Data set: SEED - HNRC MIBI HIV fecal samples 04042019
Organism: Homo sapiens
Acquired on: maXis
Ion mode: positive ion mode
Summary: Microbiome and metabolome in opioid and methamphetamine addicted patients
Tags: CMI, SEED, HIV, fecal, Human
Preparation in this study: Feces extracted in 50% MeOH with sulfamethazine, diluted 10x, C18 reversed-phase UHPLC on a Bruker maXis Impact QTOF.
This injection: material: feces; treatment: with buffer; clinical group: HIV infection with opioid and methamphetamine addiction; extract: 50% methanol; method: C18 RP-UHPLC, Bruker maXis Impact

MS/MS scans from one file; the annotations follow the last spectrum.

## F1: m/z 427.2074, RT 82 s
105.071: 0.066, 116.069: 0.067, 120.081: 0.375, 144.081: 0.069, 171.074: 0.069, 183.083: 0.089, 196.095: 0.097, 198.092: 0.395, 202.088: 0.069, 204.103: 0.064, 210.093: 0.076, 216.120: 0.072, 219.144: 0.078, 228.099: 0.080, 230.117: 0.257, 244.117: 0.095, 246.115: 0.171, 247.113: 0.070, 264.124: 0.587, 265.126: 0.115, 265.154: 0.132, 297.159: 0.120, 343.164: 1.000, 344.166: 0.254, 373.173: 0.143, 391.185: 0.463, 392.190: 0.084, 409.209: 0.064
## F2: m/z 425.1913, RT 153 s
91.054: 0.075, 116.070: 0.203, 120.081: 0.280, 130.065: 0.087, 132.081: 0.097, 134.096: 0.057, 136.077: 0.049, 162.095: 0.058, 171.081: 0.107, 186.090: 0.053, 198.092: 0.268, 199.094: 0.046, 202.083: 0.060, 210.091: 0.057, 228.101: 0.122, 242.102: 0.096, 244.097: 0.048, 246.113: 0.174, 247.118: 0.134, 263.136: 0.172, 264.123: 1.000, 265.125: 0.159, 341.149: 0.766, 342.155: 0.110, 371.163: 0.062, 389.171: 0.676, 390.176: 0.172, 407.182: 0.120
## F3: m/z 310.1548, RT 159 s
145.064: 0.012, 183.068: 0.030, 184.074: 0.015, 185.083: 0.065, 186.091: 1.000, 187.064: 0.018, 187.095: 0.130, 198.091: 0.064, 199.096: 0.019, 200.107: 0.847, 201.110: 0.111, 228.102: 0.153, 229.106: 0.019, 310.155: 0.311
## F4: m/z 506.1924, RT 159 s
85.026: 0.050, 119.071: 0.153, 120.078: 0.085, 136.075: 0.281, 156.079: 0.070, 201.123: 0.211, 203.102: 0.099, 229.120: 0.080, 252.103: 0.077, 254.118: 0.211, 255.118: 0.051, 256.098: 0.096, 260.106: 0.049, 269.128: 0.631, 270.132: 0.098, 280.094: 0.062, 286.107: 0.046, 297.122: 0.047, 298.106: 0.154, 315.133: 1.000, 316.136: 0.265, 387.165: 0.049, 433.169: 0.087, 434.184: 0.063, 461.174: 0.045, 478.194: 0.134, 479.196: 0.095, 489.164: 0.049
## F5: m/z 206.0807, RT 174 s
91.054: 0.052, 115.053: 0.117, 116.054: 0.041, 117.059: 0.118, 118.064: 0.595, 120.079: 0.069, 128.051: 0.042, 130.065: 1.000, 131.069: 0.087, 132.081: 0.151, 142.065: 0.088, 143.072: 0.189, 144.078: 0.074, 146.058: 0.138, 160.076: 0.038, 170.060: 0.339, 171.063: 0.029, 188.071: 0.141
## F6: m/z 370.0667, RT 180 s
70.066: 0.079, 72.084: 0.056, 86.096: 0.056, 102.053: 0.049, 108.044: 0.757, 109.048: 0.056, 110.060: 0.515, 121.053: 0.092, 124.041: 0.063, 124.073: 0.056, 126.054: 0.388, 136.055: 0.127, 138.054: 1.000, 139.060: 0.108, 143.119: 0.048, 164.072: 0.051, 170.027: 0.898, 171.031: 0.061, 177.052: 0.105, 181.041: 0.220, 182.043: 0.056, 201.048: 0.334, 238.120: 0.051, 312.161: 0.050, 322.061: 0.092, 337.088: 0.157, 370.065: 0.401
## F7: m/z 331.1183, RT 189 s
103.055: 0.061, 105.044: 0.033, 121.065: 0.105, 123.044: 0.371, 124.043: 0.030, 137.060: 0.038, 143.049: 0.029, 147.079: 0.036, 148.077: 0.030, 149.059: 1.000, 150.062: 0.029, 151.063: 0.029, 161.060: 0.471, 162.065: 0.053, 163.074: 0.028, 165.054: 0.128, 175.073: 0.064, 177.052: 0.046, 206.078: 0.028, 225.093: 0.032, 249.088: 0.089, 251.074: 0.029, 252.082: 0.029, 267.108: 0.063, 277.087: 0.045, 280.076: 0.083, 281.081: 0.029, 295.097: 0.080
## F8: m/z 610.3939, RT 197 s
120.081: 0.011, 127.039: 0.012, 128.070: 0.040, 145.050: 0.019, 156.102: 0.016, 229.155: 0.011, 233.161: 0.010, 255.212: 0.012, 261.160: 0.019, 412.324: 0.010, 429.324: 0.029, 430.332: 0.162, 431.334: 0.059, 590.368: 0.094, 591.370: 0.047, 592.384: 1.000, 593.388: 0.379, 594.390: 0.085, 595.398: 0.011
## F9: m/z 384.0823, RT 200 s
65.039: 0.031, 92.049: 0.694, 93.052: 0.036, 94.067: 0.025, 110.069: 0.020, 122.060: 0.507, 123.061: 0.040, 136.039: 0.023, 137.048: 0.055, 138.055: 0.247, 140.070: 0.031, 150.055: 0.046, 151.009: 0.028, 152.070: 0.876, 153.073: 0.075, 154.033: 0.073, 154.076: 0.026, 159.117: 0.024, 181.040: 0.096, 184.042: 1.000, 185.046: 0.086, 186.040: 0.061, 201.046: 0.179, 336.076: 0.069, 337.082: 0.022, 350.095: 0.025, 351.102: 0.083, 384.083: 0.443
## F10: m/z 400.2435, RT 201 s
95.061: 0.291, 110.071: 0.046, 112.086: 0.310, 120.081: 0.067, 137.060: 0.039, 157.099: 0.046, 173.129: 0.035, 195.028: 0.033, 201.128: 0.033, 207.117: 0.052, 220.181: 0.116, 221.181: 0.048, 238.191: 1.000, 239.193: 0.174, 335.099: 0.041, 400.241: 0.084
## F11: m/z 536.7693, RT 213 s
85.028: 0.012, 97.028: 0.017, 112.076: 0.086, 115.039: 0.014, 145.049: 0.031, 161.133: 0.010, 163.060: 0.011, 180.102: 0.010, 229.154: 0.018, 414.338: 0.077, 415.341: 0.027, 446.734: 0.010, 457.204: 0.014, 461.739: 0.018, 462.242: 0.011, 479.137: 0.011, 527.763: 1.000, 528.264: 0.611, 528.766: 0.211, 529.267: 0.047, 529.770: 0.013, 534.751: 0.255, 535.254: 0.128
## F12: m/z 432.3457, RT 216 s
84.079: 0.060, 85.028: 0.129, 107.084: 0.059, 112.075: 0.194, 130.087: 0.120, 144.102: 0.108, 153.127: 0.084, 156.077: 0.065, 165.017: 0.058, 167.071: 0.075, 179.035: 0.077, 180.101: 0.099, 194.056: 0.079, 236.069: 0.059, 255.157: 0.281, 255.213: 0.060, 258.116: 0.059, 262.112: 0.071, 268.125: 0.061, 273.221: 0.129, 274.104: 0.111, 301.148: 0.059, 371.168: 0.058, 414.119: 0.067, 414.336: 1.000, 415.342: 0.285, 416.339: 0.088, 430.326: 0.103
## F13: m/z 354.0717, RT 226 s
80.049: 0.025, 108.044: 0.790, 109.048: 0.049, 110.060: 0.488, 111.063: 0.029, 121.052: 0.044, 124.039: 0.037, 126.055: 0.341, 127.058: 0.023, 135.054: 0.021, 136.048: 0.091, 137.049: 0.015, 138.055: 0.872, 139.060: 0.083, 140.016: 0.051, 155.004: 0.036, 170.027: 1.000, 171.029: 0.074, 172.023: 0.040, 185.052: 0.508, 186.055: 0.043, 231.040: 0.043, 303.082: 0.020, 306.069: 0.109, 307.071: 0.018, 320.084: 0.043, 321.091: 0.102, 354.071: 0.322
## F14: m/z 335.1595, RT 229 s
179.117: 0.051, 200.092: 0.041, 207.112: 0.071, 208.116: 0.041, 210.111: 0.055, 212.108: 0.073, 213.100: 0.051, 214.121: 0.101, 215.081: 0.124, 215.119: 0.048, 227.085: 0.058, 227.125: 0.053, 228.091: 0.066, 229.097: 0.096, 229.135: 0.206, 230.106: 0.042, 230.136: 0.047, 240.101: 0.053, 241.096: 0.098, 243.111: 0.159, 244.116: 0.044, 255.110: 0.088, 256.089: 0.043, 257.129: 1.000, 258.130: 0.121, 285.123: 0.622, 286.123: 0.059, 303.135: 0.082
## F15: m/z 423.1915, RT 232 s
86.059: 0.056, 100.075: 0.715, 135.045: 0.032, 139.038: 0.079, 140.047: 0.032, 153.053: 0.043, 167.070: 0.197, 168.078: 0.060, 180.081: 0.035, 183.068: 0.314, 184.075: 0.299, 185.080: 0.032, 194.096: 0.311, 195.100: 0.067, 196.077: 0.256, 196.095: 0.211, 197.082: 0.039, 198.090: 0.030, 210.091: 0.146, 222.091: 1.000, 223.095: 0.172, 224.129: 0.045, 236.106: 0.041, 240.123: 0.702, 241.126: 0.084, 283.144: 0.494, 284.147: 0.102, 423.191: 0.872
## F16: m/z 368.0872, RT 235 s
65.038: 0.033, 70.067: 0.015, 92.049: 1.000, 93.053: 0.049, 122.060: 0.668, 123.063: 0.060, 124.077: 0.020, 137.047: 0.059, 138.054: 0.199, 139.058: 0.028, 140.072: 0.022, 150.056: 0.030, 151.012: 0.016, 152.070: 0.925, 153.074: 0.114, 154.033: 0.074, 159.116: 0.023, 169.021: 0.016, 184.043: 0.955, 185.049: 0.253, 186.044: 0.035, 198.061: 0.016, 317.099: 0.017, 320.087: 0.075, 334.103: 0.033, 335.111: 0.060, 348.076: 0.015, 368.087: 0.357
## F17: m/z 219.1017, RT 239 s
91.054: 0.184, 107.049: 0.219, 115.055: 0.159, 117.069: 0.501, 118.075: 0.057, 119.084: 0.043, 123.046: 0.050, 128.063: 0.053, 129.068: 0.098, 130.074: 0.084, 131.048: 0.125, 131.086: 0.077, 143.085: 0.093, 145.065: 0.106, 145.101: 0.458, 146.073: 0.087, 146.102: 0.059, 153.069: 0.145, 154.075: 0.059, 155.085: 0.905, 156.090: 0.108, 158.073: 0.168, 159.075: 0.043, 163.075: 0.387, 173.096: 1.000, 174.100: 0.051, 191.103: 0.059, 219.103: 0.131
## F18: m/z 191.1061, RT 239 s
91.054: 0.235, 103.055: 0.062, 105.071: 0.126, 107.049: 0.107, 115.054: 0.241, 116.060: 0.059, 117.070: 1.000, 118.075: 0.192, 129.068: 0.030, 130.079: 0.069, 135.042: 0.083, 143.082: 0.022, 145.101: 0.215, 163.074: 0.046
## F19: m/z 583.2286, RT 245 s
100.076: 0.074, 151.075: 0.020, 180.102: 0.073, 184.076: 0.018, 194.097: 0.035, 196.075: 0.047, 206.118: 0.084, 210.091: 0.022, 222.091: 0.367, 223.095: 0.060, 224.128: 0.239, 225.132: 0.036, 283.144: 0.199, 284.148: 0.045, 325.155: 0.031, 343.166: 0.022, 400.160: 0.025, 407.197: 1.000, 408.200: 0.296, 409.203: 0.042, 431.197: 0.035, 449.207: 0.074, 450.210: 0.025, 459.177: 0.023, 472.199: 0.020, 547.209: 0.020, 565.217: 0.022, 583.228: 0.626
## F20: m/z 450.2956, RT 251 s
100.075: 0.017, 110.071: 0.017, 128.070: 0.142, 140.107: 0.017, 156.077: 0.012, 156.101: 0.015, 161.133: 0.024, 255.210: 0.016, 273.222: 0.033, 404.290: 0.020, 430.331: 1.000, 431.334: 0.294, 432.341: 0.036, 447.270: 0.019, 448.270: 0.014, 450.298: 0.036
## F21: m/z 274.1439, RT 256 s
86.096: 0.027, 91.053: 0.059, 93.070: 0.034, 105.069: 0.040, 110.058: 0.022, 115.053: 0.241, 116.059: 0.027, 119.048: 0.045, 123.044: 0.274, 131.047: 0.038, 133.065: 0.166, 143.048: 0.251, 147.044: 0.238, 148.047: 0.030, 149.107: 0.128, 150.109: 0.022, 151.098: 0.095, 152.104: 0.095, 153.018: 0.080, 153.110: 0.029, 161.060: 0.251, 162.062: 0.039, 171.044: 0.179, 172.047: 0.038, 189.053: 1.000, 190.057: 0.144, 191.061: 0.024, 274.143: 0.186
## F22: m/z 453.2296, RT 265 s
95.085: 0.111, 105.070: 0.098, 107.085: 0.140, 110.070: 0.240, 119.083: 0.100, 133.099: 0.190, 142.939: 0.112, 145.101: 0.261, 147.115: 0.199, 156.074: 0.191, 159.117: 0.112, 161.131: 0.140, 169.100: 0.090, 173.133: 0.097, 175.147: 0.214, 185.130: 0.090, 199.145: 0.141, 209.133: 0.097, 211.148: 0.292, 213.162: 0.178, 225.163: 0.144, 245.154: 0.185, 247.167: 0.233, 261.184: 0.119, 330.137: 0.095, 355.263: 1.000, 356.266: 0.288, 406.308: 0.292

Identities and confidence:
F1 (427.2074): Likely formula C20H30N2O8 ([M+H]+, ion C20H31N2O8+). Class: Carboxylic acids and derivatives.
Fragment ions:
120.081 C8H10N+
144.081 C10H10N+
196.095 C10H14NO3+
230.117 C14H16NO2+
244.117 C11H18NO5+
246.115 C17H14N2+•
264.124 C17H16N2O+•
265.154 C14H21N2O3+
297.159 C18H21N2O2+
343.164 C19H23N2O4+
373.173 C17H27NO8+•
391.185 C20H27N2O6+
Possible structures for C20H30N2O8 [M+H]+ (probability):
CC(C)C(NC(=O)C(Cc1ccccc1)NCC(=O)C(O)C(O)C(O)CO)C(=O)O (in silico): 13%
not listed: 87%
F2 (425.1913): Likely formula C20H28N2O8 ([M+H]+, ion C20H29N2O8+). Class: Carboxylic acids and derivatives.
Fragment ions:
91.054 C7H7+
116.070 C5H10NO2+
120.081 C8H10N+
130.065 C9H8N+
132.081 C9H10N+
134.096 C9H12N+
171.081 C12H11O+
186.090 C12H12NO+
198.092 C13H12NO+
210.091 C14H12NO+
228.101 C14H14NO2+
242.102 C11H16NO5+
244.097 C14H14NO3+
247.118 C11H19O6+
264.123 C14H18NO4+
341.149 C19H21N2O4+
342.155 C16H24NO7+
389.171 C20H25N2O6+
407.182 C20H27N2O7+
Possible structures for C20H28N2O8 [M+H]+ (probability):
O=C(CNC(Cc1ccccc1)C(=O)N1CCCC1C(=O)O)C(O)C(O)C(O)CO (in silico): 13%
O=C(O)C1CCCN1C(=O)C(Cc1ccccc1)NCC1(O)OC(CO)C(O)C1O (in silico): 4%
not listed: 83%
F3 (310.1548): Likely formula C18H19N3O2 ([M+H]+, ion C18H20N3O2+). Class: Indoles and derivatives. Estimated probability 0.92.
Fragment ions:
186.091 C12H12NO+
198.091 C13H12NO+
200.107 C13H14NO+
228.102 C14H14NO2+
310.155 precursor
Possible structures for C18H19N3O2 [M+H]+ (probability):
Cc1nccn1CC1CCc2c(c3cccc(O)c3n2C)C1=O: 27%
Cc1nccn1CC1CCc2c(c3ccc(O)cc3n2C)C1=O: 13%
Cc1nccn1CC1CCc2c(c3cc(O)ccc3n2C)C1=O: 10%
not listed: 50%
F4 (506.1924): Likely formula C27H27N3O7 ([M+H]+, ion C27H28N3O7+). Class: Carboxylic acids and derivatives.
Fragment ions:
119.071 C5H11O3+
136.075 C8H10NO+
201.123 C9H17N2O3+
203.102 C8H15N2O4+
260.106 C18H14NO+
269.128 C16H17N2O2+
286.107 C16H16NO4+
297.122 C17H17N2O3+
298.106 C17H16NO4+
315.133 C17H19N2O4+
489.164 C27H25N2O7+
Possible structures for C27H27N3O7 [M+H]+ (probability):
NC1Cc2ccc(O)c(c2)Oc2ccc(cc2)CC(C(=O)O)NC(=O)C(Cc2ccc(O)cc2)NC1=O (in silico): 14%
NC1Cc2ccc(cc2)Oc2cc(ccc2O)CC(C(=O)O)N=C(O)C(Cc2ccc(O)cc2)N=C1O (in silico): 3%
not listed: 83%
F5 (206.0807): [M+H]+ of Indolelactic acid (C11H11NO3); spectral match. O=C(O)C(O)Cc1c[nH]c2ccccc12. Compound class: Indoles and derivatives.
Fragment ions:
91.054 C7H7+
115.053 C9H7+
118.064 C8H8N+
130.065 C9H8N+ indolylmethyl (quinolinium)
132.081 C9H10N+
142.065 C10H8N+
143.072 C10H9N+•
170.060 C11H8NO+
188.071 C11H10NO2+
F6 (370.0667): Likely formula C15H13F2N3O4S ([M+H]+, ion C15H14F2N3O4S+). Class: Benzimidazoles. Estimated probability 0.94.
Fragment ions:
108.044 C6H6NO+
124.041 C3H7FNO3+
126.054 C6H8NO2+
136.055 C8H7FN+
138.054 C7H8NO2+
170.027 C7H8NO2S+
177.052 C8H7N3O2+•
201.048 C11H9N2S+
370.065 precursor
Possible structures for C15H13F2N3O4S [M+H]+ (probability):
COc1c(CS(=O)c2nc3ccc(OC(F)F)cc3[nH]2)[nH]ccc1=O: 30%
COc1c(CSc2nc3cc(O)c(OC(F)F)cc3[nH]2)[nH]ccc1=O (in silico): 3%
not listed: 67%
F7 (331.1183): Likely formula C18H18O6 ([M+H]+, ion C18H19O6+). Estimated probability 0.94.
Fragment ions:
121.065 C8H9O+
123.044 C7H7O2+
149.059 C9H9O2+
161.060 C10H9O2+
165.054 C9H9O3+
295.097 C18H15O4+
Possible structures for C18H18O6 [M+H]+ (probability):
3,4-bis[(3,4-dihydroxyphenyl)methyl]oxolan-2-one, O=C1OCC(Cc2ccc(O)c(O)c2)C1Cc1ccc(O)c(O)c1: 13%
O=C1OCC(Cc2cc(O)cc(O)c2)C1Cc1cc(O)cc(O)c1 (in silico): 6%
not listed: 81%
F8 (610.3939): Likely formula C33H55NO9 ([M+H]+, ion C33H56NO9+). Class: Steroids and steroid derivatives. Estimated probability 0.97.
Fragment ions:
128.070 C6H10NO2+
592.384 C33H54NO8+
F9 (384.0823): Likely formula C16H15F2N3O4S ([M+H]+, ion C16H16F2N3O4S+). Class: Benzimidazoles. Estimated probability 0.91.
Fragment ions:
92.049 C6H6N+
122.060 C7H8NO+
152.070 C8H10NO2+
154.033 C4H9FNO2S+
184.042 C8H10NO2S+
186.040 C5H10F2NO2S+
384.083 precursor
Possible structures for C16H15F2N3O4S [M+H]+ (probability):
COc1ccnc(CSn2cnc3c2CCC2=C3OC(F)(F)O2)c1OC: 16%
COc1ccnc(CSc2nc3cc(OC(F)F)c(O)cc3[nH]2)c1OC (in silico): 9%
Pantoprazole, COc1ccnc(CS(=O)c2nc3cc(OC(F)F)ccc3[nH]2)c1OC: 4%
not listed: 71%
F10 (400.2435): Likely formula C19H33N3O6 ([M+H]+, ion C19H34N3O6+). Estimated probability 0.92.
Fragment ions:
95.061 C5H7N2+
110.071 C5H8N3+
112.086 C5H10N3+
120.081 C8H10N+
207.117 C16H15+
220.181 C13H22N3+
238.191 C13H24N3O+
400.241 precursor
Possible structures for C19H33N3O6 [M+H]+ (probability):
CCCCCCCC(=O)NCCc1cncn1C1OC(CO)C(O)C(O)C1O (in silico): 18%
not listed: 82%
F11 (536.7693): Unknown.
F12 (432.3457): The ion is C27H46NO3+.
Fragment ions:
85.028 C4H5O2+
112.075 C6H10NO+
144.102 C7H14NO2+
153.127 C10H17O+
167.071 C9H11O3+
180.101 C10H14NO2+
273.221 C19H29O+
414.336 C27H44NO2+
F13 (354.0717): Neutral formula C15H13F2N3O3S ([M+H]+); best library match 4'-O-Demethyl pantoprazole sulfide, SMILES c1(OC(F)F)ccc2nc(SCc3[nH]ccc(=O)c3OC)[nH]c2c1.
Fragment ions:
80.049 C5H6N+
108.044 C6H6NO+
110.060 C6H8NO+
126.055 C6H8NO2+
135.054 C7H7N2O+
138.055 C7H8NO2+
185.052 C8H7F2N2O+
231.040 C9H9F2N2OS+
306.069 C14H10F2N3O3+
320.084 C15H12F2N3O3+
321.091 C15H13F2N3O3+•
354.071 precursor
F14 (335.1595): Likely formula C17H22N2O5 ([M+H]+, ion C17H23N2O5+).
Fragment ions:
179.117 C10H15N2O+
200.092 C9H14NO4+
207.112 C11H15N2O2+
208.116 C8H18NO5+
210.111 C11H16NO3+
215.081 C12H11N2O2+
229.097 C13H13N2O2+
240.101 C15H14NO2+
241.096 C14H13N2O2+
257.129 C15H17N2O2+
285.123 C16H17N2O3+
F15 (423.1915): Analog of Carvedilol (COc1ccccc1OCCNCC(O)COc1cccc2[nH]c3ccccc3c12); mass difference +15.9949, +O. So [M+H]+ of C24H26N2O5. Treat the relationship as a lead only.
Fragment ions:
86.059 C4H8NO+
100.075 C5H10NO+
135.045 C8H7O2+
139.038 C7H7O3+
167.070 C9H11O3+
183.068 C12H9NO+•
184.075 C12H10NO+
194.096 C14H12N+
198.090 C13H12NO+
210.091 C14H12NO+
222.091 C15H12NO+
236.106 C16H14NO+
240.123 C12H18NO4+
283.144 C17H19N2O2+
423.191 precursor
F16 (368.0872): Neutral formula C16H15F2N3O3S ([M+H]+); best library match Pantoprazole sulfide, SMILES COc1ccnc(CSc2nc3cc(OC(F)F)ccc3[nH]2)c1OC.
Fragment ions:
65.038 C5H5+
92.049 C6H6N+
122.060 C7H8NO+
138.054 C7H8NO2+
154.033 C4H9FNO2S+
185.049 C8H11NO2S+•
368.087 precursor
F17 (219.1017): Likely formula C13H14O3 ([M+H]+, ion C13H15O3+).
Fragment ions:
91.054 C7H7+
107.049 C7H7O+
117.069 C9H9+
119.084 C9H11+
131.048 C9H7O+
131.086 C10H11+
143.085 C11H11+
145.065 C10H9O+
145.101 C11H13+
153.069 C12H9+
155.085 C12H11+
158.073 C11H10O+•
163.075 C10H11O2+
173.096 C12H13O+
219.103 precursor
Possible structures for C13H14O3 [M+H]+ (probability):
2-(2-methyl-3-oxo-1,2-dihydroinden-5-yl)propanoic acid, CC1Cc2ccc(C(C)C(=O)O)cc2C1=O: 13%
not listed: 87%
F18 (191.1061): The ion is C12H15O2+.
Fragment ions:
91.054 C7H7+
103.055 C8H7+
107.049 C7H7O+
115.054 C9H7+
117.070 C9H9+
145.101 C11H13+
163.074 C10H11O2+
F19 (583.2286): Likely formula C30H34N2O10 ([M+H]+, ion C30H35N2O10+).
Fragment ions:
100.076 C5H10NO+
180.102 C10H14NO2+
196.075 C13H10NO+
206.118 C12H16NO2+
222.091 C15H12NO+
224.128 C12H18NO3+
283.144 C17H19N2O2+
407.197 C24H27N2O4+
449.207 C26H29N2O5+
583.228 precursor
Possible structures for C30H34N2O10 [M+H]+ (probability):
COc1ccccc1OCCNCC(COc1cccc2[nH]c3ccccc3c12)OC1OC(C(=O)O)C(O)C(O)C1O: 30%
COc1ccccc1OCCN(CC(O)COc1cccc2[nH]c3ccccc3c12)C1OC(C(=O)O)C(O)C(O)C1O: 24%
COc1ccccc1OCCNCC(O)COc1cccc2c1c1ccccc1n2C1OC(C(=O)O)C(O)C(O)C1O (in silico): 4%
COc1ccccc1OCCNCC(COC1OC(C(=O)O)C(O)C(O)C1O)Oc1cccc2[nH]c3ccccc3c12: 3%
not listed: 39%
F20 (450.2956): Not annotated.
F21 (274.1439): The ion is C16H20NO3+. Estimated probability 1.00.
Fragment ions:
91.053 C7H7+
115.053 C9H7+
119.048 C8H7O+
123.044 C7H7O2+
133.065 C9H9O+
143.048 C10H7O+
147.044 C9H7O2+
161.060 C10H9O2+
171.044 C11H7O2+
189.053 C11H9O3+
274.143 precursor
F22 (453.2296): The ion is C24H37O6S+. Class: Steroids and steroid derivatives. Estimated probability 0.91.
Fragment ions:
95.085 C7H11+
105.070 C8H9+
107.085 C8H11+
145.101 C11H13+
159.117 C12H15+
161.131 C12H17+
169.100 C13H13+
175.147 C13H19+
211.148 C16H19+
213.162 C16H21+
225.163 C17H21+
245.154 C16H21O2+
261.184 C17H25O2+
355.263 C24H35O2+
Possible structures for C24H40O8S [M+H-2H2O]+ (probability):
Cholic acid 3-sulfate, CC(CCC(=O)O)C1CCC2C3C(O)CC4CC(OS(=O)(=O)O)CCC4(C)C3CC(O)C12C: 16%
not listed: 84%
